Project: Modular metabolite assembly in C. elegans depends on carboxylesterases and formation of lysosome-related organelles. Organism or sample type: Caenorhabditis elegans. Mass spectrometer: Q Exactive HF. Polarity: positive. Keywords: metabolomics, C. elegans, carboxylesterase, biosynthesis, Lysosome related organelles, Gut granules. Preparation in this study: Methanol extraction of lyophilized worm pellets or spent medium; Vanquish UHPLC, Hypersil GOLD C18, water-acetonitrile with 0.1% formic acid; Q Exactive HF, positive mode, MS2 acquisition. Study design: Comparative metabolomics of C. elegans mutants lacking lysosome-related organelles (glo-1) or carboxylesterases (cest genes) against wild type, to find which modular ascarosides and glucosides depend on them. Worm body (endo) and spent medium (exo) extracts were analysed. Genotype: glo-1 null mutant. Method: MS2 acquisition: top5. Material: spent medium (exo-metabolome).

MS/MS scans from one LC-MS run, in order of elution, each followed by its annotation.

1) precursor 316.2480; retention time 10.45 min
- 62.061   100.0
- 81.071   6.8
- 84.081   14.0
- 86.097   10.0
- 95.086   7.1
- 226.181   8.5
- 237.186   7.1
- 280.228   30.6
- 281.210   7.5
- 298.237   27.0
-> Ion formula C17H34NO4+; adduct and structure open.
Peak formulas, by exact mass: 280.228: C17H30NO2+ loss of 2 H2O; 237.186: C15H25O2+ loss of C2H9NO2; 226.181: C13H24NO2+ loss of C4H10O2; 95.086: C7H11+; 86.097: C5H12N+; 84.081: C5H10N+; 81.071: C6H9+; 62.061: C2H8NO+

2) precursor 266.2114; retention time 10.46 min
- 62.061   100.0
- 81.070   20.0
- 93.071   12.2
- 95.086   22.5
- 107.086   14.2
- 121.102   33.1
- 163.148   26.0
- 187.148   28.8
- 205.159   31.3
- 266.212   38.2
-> Lipid: NAE 14:3 (C16H27NO2, [M+H]+).
Peak formulas, by exact mass: 266.212: precursor; 205.159: C14H21O+ loss of C2H7NO; 187.148: C14H19+ loss of C2H9NO2; 163.148: C12H19+; 121.102: C9H13+; 107.086: C8H11+; 95.086: C7H11+; 93.071: C7H9+; 81.070: C6H9+; 62.061: C2H8NO+

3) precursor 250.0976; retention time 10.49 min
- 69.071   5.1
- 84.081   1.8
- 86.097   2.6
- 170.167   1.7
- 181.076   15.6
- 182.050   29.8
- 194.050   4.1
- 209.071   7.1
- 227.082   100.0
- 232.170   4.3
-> No annotation.

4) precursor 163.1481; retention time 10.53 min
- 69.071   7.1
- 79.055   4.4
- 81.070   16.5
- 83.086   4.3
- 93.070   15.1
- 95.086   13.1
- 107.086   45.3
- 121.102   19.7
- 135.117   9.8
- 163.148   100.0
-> Ion formula C12H19+; adduct and structure open.
Peak formulas, by exact mass: 163.148: precursor; 135.117: C10H15+ loss of C2H4; 121.102: C9H13+ loss of C3H6; 107.086: C8H11+ loss of C4H8; 95.086: C7H11+ loss of C5H8; 93.070: C7H9+ loss of C5H10; 83.086: C6H11+ loss of C6H8; 81.070: C6H9+ loss of C6H10; 79.055: C6H7+ loss of C6H12; 69.071: C5H9+ loss of C7H10

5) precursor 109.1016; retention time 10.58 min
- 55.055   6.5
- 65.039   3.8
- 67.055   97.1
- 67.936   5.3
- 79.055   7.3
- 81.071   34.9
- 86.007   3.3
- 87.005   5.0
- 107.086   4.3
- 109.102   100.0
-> Ion formula C8H13+; adduct and structure open.
Peak formulas, by exact mass: 109.102: precursor; 81.071: C6H9+ loss of C2H4; 79.055: C6H7+ loss of C2H6; 67.055: C5H7+ loss of C3H6; 55.055: C4H7+ loss of C4H6

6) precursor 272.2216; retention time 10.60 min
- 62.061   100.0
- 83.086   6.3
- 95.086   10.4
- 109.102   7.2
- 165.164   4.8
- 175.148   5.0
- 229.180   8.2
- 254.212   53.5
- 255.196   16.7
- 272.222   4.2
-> Likely formula C15H29NO3 ([M+H]+, ion C15H30NO3+).
Peak formulas, by exact mass: 272.222: precursor; 255.196: C15H27O3+ loss of NH3; 254.212: C15H28NO2+ loss of H2O; 229.180: C13H25O3+ loss of C2H5N; 175.148: C13H19+ loss of C2H11NO3; 165.164: C12H21+; 109.102: C8H13+; 95.086: C7H11+; 83.086: C6H11+; 62.061: C2H8NO+
Candidates for C15H29NO3 [M+H]+, with the chance of each: CC(=O)CCCCCCCCCCC(=O)NCCO (in silico) 14%; something else 86%

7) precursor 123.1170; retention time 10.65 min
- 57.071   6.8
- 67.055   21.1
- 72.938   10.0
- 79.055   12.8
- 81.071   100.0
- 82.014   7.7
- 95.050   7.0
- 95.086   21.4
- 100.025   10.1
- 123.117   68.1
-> Ion formula C9H15+; adduct and structure open.
Peak formulas, by exact mass: 123.117: precursor; 95.086: C7H11+ loss of C2H4; 81.071: C6H9+ loss of C3H6; 79.055: C6H7+ loss of C3H8; 67.055: C5H7+ loss of C4H8; 57.071: C4H9+ loss of C5H6

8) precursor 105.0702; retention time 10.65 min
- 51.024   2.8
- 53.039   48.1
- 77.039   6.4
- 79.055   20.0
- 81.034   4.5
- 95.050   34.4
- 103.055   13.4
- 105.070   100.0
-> Ion formula C8H9+; adduct and structure open.
Peak formulas, by exact mass: 105.070: precursor; 79.055: C6H7+ loss of C2H2; 77.039: C6H5+ loss of C2H4; 53.039: C4H5+ loss of C4H4; 51.024: C4H3+ loss of C4H6

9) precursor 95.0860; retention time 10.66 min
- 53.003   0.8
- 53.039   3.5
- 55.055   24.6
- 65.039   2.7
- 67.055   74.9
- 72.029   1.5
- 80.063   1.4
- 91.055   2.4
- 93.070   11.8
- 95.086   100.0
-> Ion formula C7H11+; adduct and structure open.
Peak formulas, by exact mass: 95.086: precursor; 67.055: C5H7+ loss of C2H4; 55.055: C4H7+ loss of C3H4; 53.039: C4H5+ loss of C3H6
Candidates for C7H12O [M+H-H2O]+, with the chance of each: 2E,4Z-Heptadien-1-ol, CCC=CC=CCO 13%; something else 87%

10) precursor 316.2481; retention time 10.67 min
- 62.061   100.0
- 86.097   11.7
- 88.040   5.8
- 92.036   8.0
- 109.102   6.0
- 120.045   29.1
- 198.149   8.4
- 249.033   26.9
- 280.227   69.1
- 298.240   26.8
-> Ion formula C17H34NO4+; adduct and structure open.
Peak formulas, by exact mass: 298.240: C17H32NO3+ loss of H2O; 198.149: C11H20NO2+; 120.045: C7H6NO+; 109.102: C8H13+; 88.040: C3H6NO2+; 86.097: C5H12N+; 62.061: C2H8NO+

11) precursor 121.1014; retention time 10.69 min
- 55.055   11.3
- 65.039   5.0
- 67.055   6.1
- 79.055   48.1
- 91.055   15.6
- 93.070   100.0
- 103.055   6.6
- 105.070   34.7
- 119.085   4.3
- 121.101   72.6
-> Ion formula C9H13+; adduct and structure open. Possibly formed in the source.
Peak formulas, by exact mass: 121.101: precursor; 105.070: C8H9+ loss of CH4; 93.070: C7H9+ loss of C2H4; 91.055: C7H7+ loss of C2H6; 79.055: C6H7+ loss of C3H6; 67.055: C5H7+ loss of C4H6; 65.039: C5H5+ loss of C4H8; 55.055: C4H7+ loss of C5H6

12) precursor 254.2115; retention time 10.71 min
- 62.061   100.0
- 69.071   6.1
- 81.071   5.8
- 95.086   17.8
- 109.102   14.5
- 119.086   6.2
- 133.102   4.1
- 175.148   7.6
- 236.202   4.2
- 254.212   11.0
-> N-acylethanolamine; NAE 13:2; C15H27NO2; [M+H]+.
Peak formulas, by exact mass: 254.212: precursor; 236.202: C15H26NO+ loss of H2O; 175.148: C13H19+ loss of C2H9NO2; 133.102: C10H13+; 119.086: C9H11+; 109.102: C8H13+; 95.086: C7H11+; 81.071: C6H9+; 69.071: C5H9+; 62.061: C2H8NO+

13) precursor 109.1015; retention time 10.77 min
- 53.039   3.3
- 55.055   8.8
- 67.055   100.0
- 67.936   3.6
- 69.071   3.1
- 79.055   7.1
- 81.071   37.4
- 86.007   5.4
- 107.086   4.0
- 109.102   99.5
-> Ion formula C8H13+; adduct and structure open.
Peak formulas, by exact mass: 109.102: precursor; 81.071: C6H9+ loss of C2H4; 79.055: C6H7+ loss of C2H6; 67.055: C5H7+ loss of C3H6; 55.055: C4H7+ loss of C4H6

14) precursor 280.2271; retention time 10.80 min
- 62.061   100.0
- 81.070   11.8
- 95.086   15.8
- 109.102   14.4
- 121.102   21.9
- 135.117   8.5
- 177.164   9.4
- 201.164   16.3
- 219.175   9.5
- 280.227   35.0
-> N-acylethanolamine; NAE 15:3; C17H29NO2; [M+H]+.
Peak formulas, by exact mass: 280.227: precursor; 219.175: C15H23O+ loss of C2H7NO; 201.164: C15H21+ loss of C2H9NO2; 177.164: C13H21+; 135.117: C10H15+; 121.102: C9H13+; 109.102: C8H13+; 95.086: C7H11+; 81.070: C6H9+; 62.061: C2H8NO+

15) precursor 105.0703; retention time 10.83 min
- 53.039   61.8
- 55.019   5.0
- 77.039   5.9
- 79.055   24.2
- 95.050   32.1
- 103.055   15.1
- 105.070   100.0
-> Ion formula C8H9+; adduct and structure open.
Peak formulas, by exact mass: 105.070: precursor; 79.055: C6H7+ loss of C2H2; 77.039: C6H5+ loss of C2H4; 53.039: C4H5+ loss of C4H4

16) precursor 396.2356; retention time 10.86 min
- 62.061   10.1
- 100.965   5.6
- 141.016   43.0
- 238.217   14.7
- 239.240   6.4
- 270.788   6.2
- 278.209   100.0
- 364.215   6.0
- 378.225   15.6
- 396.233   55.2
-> No annotation.

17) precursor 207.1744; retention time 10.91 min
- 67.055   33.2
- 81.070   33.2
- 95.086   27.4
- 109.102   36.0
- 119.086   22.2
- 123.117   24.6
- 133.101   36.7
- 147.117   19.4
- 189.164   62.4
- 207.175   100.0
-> Ion formula C14H23O+; adduct and structure open.
Peak formulas, by exact mass: 207.175: precursor; 189.164: C14H21+ loss of H2O; 147.117: C11H15+ loss of C3H8O; 133.101: C10H13+ loss of C4H10O; 123.117: C9H15+ loss of C5H8O; 119.086: C9H11+ loss of C5H12O; 109.102: C8H13+ loss of C6H10O; 95.086: C7H11+; 81.070: C6H9+; 67.055: C5H7+

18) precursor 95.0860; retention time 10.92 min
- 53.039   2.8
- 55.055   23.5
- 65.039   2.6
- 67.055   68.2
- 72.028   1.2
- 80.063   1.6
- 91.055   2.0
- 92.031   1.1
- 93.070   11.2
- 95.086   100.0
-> Ion formula C7H11+; adduct and structure open.
Peak formulas, by exact mass: 95.086: precursor; 67.055: C5H7+ loss of C2H4; 55.055: C4H7+ loss of C3H4; 53.039: C4H5+ loss of C3H6
Candidates for C7H12O [M+H-H2O]+, with the chance of each: 2E,4Z-Heptadien-1-ol, CCC=CC=CCO 13%; something else 87%

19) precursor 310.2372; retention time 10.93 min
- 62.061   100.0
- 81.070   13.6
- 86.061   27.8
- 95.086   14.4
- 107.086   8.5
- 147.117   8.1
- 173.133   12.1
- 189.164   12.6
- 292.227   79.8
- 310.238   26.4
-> Ion formula C18H32NO3+; adduct and structure open.
Peak formulas, by exact mass: 310.238: precursor; 292.227: C18H30NO2+ loss of H2O; 189.164: C14H21+; 147.117: C11H15+; 107.086: C8H11+; 95.086: C7H11+; 86.061: C4H8NO+; 81.070: C6H9+; 62.061: C2H8NO+

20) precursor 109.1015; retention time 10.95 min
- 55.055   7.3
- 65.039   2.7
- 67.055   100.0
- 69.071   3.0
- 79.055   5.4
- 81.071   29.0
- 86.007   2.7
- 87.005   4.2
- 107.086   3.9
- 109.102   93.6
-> Ion formula C8H13+; adduct and structure open.
Peak formulas, by exact mass: 109.102: precursor; 81.071: C6H9+ loss of C2H4; 79.055: C6H7+ loss of C2H6; 67.055: C5H7+ loss of C3H6; 55.055: C4H7+ loss of C4H6

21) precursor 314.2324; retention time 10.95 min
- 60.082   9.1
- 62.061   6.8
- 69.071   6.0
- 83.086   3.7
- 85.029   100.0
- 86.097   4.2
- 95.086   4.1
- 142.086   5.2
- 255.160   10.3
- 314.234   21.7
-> Lipid: CAR 10:1 (C17H31NO4, [M+H]+).
Peak formulas, by exact mass: 314.234: precursor; 255.160: C14H23O4+ loss of C3H9N; 142.086: C7H12NO2+; 95.086: C7H11+; 86.097: C5H12N+; 85.029: C4H5O2+; 69.071: C5H9+; 62.061: C2H8NO+; 60.082: C3H10N+

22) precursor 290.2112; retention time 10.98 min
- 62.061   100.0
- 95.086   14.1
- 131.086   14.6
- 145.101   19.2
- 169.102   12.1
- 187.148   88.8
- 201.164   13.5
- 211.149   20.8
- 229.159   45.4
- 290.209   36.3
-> Ion formula C18H28NO2+; adduct and structure open.
Peak formulas, by exact mass: 229.159: C16H21O+ loss of C2H7NO; 211.149: C16H19+ loss of C2H9NO2; 187.148: C14H19+; 145.101: C11H13+; 131.086: C10H11+; 95.086: C7H11+; 62.061: C2H8NO+

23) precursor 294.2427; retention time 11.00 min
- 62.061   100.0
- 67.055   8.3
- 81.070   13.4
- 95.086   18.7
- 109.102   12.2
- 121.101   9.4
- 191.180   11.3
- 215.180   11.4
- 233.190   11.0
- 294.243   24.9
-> Level 3: NAE 16:3 | C18H31NO2 | [M+H]+.
Peak formulas, by exact mass: 294.243: precursor; 233.190: C16H25O+ loss of C2H7NO; 215.180: C16H23+ loss of C2H9NO2; 191.180: C14H23+; 121.101: C9H13+; 109.102: C8H13+; 95.086: C7H11+; 81.070: C6H9+; 67.055: C5H7+; 62.061: C2H8NO+

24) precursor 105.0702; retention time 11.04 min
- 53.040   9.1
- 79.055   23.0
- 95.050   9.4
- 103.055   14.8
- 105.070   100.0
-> Ion formula C8H9+; adduct and structure open.
Peak formulas, by exact mass: 105.070: precursor; 79.055: C6H7+ loss of C2H2; 53.040: C4H5+ loss of C4H4

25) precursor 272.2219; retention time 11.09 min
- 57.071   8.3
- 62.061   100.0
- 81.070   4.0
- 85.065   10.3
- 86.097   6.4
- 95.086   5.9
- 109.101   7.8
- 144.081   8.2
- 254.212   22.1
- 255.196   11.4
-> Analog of N-lauroylethanolamine (CCCCCCCCCCCC(=O)NCCO); mass difference +27.9949, +CO. Ion C15H30NO3+, neutral C15H29NO3. Treat the relationship as a lead only.
Peak formulas, by exact mass: 255.196: C15H27O3+ loss of NH3; 254.212: C15H28NO2+ loss of H2O; 109.101: C8H13+; 95.086: C7H11+; 85.065: C5H9O+; 81.070: C6H9+; 62.061: C2H8NO+; 57.071: C4H9+

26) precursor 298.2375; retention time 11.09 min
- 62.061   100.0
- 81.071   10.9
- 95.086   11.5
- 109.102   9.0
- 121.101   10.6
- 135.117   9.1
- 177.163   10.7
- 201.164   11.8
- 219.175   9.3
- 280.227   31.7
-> Ion formula C17H32NO3+; adduct and structure open.
Peak formulas, by exact mass: 219.175: C15H23O+ loss of C2H9NO2; 201.164: C15H21+ loss of C2H11NO3; 135.117: C10H15+; 121.101: C9H13+; 109.102: C8H13+; 95.086: C7H11+; 81.071: C6H9+; 62.061: C2H8NO+

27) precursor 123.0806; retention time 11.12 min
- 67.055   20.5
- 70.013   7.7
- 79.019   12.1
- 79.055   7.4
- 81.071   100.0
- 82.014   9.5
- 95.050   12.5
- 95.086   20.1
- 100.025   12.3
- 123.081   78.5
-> Likely formula C8H10O ([M+H]+, ion C8H11O+).
Peak formulas, by exact mass: 123.081: precursor; 95.086: C7H11+ loss of CO; 95.050: C6H7O+ loss of C2H4; 81.071: C6H9+ loss of C2H2O; 79.055: C6H7+ loss of C2H4O; 79.019: C5H3O+ loss of C3H8; 67.055: C5H7+ loss of C3H4O
Candidates for C8H10O [M+H]+, with the chance of each: 4-Ethylphenol, CCc1ccc(O)cc1 3%; 1-Phenylethanol, CC(O)c1ccccc1 3%; 2-Ethylphenol, CCc1ccccc1O 3%; 2-Methylbenzyl alcohol, Cc1ccccc1CO 3%; something else 88%

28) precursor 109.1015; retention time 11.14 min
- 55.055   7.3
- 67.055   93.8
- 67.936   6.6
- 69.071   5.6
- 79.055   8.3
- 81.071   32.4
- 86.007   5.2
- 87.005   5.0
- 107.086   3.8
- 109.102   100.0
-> Ion formula C8H13+; adduct and structure open.
Peak formulas, by exact mass: 109.102: precursor; 81.071: C6H9+ loss of C2H4; 79.055: C6H7+ loss of C2H6; 69.071: C5H9+ loss of C3H4; 67.055: C5H7+ loss of C3H6; 55.055: C4H7+ loss of C4H6

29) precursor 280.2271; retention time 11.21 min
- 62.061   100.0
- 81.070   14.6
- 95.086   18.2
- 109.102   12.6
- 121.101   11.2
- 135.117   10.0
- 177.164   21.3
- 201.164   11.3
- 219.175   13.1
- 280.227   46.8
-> Lipid: NAE 15:3 (C17H29NO2, [M+H]+).
Peak formulas, by exact mass: 280.227: precursor; 219.175: C15H23O+ loss of C2H7NO; 201.164: C15H21+ loss of C2H9NO2; 177.164: C13H21+; 135.117: C10H15+; 121.101: C9H13+; 109.102: C8H13+; 95.086: C7H11+; 81.070: C6H9+; 62.061: C2H8NO+

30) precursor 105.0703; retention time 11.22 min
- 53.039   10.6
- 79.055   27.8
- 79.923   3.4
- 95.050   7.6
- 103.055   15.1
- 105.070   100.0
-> Ion formula C8H9+; adduct and structure open.
Peak formulas, by exact mass: 105.070: precursor; 79.055: C6H7+ loss of C2H2; 53.039: C4H5+ loss of C4H4

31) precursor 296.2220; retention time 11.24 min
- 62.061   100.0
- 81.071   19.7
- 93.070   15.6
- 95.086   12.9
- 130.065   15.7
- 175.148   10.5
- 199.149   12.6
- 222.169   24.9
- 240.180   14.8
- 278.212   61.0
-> Ion formula C17H30NO3+; adduct and structure open.
Peak formulas, by exact mass: 278.212: C17H28NO2+ loss of H2O; 199.149: C15H19+ loss of C2H11NO3; 175.148: C13H19+; 130.065: C9H8N+; 95.086: C7H11+; 93.070: C7H9+; 81.071: C6H9+; 62.061: C2H8NO+

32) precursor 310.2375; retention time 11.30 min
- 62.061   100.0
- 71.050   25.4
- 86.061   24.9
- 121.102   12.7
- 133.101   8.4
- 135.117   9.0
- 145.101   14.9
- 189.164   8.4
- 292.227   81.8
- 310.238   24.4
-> Ion formula C18H32NO3+; adduct and structure open.
Peak formulas, by exact mass: 310.238: precursor; 292.227: C18H30NO2+ loss of H2O; 189.164: C14H21+; 145.101: C11H13+; 135.117: C10H15+; 133.101: C10H13+; 121.102: C9H13+; 86.061: C4H8NO+; 71.050: C4H7O+; 62.061: C2H8NO+

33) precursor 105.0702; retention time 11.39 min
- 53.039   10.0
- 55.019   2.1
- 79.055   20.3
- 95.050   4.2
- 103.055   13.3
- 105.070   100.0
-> Ion formula C8H9+; adduct and structure open.
Peak formulas, by exact mass: 105.070: precursor; 79.055: C6H7+ loss of C2H2; 53.039: C4H5+ loss of C4H4

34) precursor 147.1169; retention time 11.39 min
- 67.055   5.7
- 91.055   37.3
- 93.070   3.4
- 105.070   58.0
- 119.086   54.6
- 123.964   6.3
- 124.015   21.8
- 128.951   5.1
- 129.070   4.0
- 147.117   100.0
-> Ion formula C11H15+; adduct and structure open.
Peak formulas, by exact mass: 147.117: precursor; 119.086: C9H11+ loss of C2H4; 105.070: C8H9+ loss of C3H6; 93.070: C7H9+ loss of C4H6; 91.055: C7H7+ loss of C4H8; 67.055: C5H7+ loss of C6H8

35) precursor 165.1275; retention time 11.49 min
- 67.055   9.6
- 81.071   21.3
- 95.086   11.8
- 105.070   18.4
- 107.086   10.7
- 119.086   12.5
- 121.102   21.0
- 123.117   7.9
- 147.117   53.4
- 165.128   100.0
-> Ion formula C11H17O+; adduct and structure open. Class: Organooxygen compounds.
Peak formulas, by exact mass: 165.128: precursor; 147.117: C11H15+ loss of H2O; 123.117: C9H15+ loss of C2H2O; 121.102: C9H13+ loss of C2H4O; 119.086: C9H11+ loss of C2H6O; 107.086: C8H11+ loss of C3H6O; 105.070: C8H9+ loss of C3H8O; 95.086: C7H11+ loss of C4H6O; 81.071: C6H9+ loss of C5H8O; 67.055: C5H7+ loss of C6H10O

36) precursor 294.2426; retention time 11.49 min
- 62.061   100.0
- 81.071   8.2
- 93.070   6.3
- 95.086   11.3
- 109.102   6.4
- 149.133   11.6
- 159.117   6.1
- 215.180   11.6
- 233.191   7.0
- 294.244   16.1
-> [M+H]+ of NAE 16:3, C18H31NO2 (rule-based lipid annotation). Double-bond position and branching are not determined.
Peak formulas, by exact mass: 294.244: precursor; 233.191: C16H25O+ loss of C2H7NO; 215.180: C16H23+ loss of C2H9NO2; 159.117: C12H15+; 149.133: C11H17+; 109.102: C8H13+; 95.086: C7H11+; 93.070: C7H9+; 81.071: C6H9+; 62.061: C2H8NO+

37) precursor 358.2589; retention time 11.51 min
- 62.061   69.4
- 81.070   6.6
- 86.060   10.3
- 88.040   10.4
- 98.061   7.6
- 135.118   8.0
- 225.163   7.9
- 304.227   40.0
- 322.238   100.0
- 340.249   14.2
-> Ion formula C19H36NO5+; adduct and structure open.
Peak formulas, by exact mass: 340.249: C19H34NO4+ loss of H2O; 322.238: C19H32NO3+ loss of 2 H2O; 135.118: C10H15+; 98.061: C5H8NO+; 88.040: C3H6NO2+; 86.060: C4H8NO+; 81.070: C6H9+; 62.061: C2H8NO+

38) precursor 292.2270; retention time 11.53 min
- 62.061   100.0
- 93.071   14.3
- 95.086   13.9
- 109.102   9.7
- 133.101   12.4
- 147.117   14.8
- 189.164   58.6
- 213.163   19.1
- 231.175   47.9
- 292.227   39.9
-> N-acylethanolamine; NAE 16:4; C18H29NO2; [M+H]+.
Peak formulas, by exact mass: 292.227: precursor; 231.175: C16H23O+ loss of C2H7NO; 189.164: C14H21+; 147.117: C11H15+; 133.101: C10H13+; 109.102: C8H13+; 95.086: C7H11+; 93.071: C7H9+; 62.061: C2H8NO+
